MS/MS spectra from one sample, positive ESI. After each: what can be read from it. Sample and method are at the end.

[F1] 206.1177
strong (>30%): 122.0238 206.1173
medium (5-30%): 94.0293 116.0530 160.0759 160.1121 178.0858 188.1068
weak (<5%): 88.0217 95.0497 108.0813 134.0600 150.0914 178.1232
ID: Composition C12H16NO2+; not identified further. It comes off at 153 s.
Peak assignments: 94.0293: C5H4NO+; 95.0497: C6H7O+; 108.0813: C7H10N+ loss of C5H6O2; 122.0238: C6H4NO2+ loss of C6H12; 134.0600: C8H8NO+ loss of C4H8O; 150.0914: C9H12NO+ loss of C3H4O; 160.0759: C10H10NO+ loss of C2H6O; 160.1121: C11H14N+ loss of CH2O2; 178.0858: C10H12NO2+ loss of C2H4; 178.1232: C11H16NO+ loss of CO; 188.1068: C12H14NO+ loss of H2O; 206.1173: C12H16NO2+ precursor

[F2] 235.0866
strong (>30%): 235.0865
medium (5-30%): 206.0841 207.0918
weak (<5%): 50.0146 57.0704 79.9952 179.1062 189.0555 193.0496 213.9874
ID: Composition C15H11N2O+; not identified further. It comes off at 155 s.
Peak assignments: 206.0841: C14H10N2+•; 207.0918: C14H11N2+ loss of CO; 235.0865: C15H11N2O+ precursor

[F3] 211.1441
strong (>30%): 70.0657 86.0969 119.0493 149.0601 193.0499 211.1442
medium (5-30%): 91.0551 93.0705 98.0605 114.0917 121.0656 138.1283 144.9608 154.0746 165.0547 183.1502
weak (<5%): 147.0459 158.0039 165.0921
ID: Composition C11H19N2O2+; not identified further. Likely class: Carboxylic acids and derivatives. It comes off at 159 s.
Ranked candidates for C11H18N2O2 [M+H]+: 11% Cyclo(proline-leucine), CC(C)CC1NC(=O)C2CCCN2C1=O; 89% not listed
Peak assignments: 70.0657: C4H8N+; 86.0969: C5H12N+; 91.0551: C7H7+; 93.0705: C7H9+; 98.0605: C5H8NO+; 114.0917: C6H12NO+ loss of C5H7NO; 119.0493: C8H7O+ loss of C3H12N2O; 121.0656: C8H9O+ loss of C3H10N2O; 138.1283: C9H16N+ loss of C2H3NO2; 165.0921: C10H13O2+ loss of CH6N2; 183.1502: C10H19N2O+ loss of CO; 211.1442: C11H19N2O2+ precursor

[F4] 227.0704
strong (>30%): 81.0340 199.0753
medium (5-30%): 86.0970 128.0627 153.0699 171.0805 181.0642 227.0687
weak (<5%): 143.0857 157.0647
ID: Composition C14H11O3+; not identified further. It comes off at 161 s.
Peak assignments: 81.0340: C5H5O+; 143.0857: C11H11+ loss of C3O3; 153.0699: C12H9+ loss of C2H2O3; 157.0647: C11H9O+ loss of C3H2O2; 171.0805: C12H11O+ loss of C2O2; 181.0642: C13H9O+ loss of CH2O2; 199.0753: C13H11O2+ loss of CO; 227.0687: C14H11O3+ precursor

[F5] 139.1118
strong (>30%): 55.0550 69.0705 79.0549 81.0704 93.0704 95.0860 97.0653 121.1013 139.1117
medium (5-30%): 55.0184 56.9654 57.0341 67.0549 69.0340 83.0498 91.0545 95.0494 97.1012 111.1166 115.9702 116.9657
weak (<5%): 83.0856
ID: Composition C9H15O+; not identified further. It comes off at 167 s.
Peak assignments: 55.0184: C3H3O+ loss of C6H12; 55.0550: C4H7+ loss of C5H8O; 57.0341: C3H5O+ loss of C6H10; 67.0549: C5H7+ loss of C4H8O; 69.0340: C4H5O+ loss of C5H10; 69.0705: C5H9+ loss of C4H6O; 79.0549: C6H7+ loss of C3H8O; 81.0704: C6H9+ loss of C3H6O; 83.0498: C5H7O+ loss of C4H8; 83.0856: C6H11+ loss of C3H4O; 91.0545: C7H7+ loss of C2H8O; 93.0704: C7H9+ loss of C2H6O; 95.0494: C6H7O+ loss of C3H8; 95.0860: C7H11+ loss of C2H4O; 97.0653: C6H9O+ loss of C3H6; 97.1012: C7H13+ loss of C2H2O; 111.1166: C8H15+ loss of CO; 121.1013: C9H13+ loss of H2O; 139.1117: C9H15O+ precursor

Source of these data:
Organisms in the study include: Botrytis cinerea, Bacillus subtilis
Acquired on: Q Exactive HF
Method: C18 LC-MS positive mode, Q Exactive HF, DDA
Title: Botrytis-Bacillus - Interaction
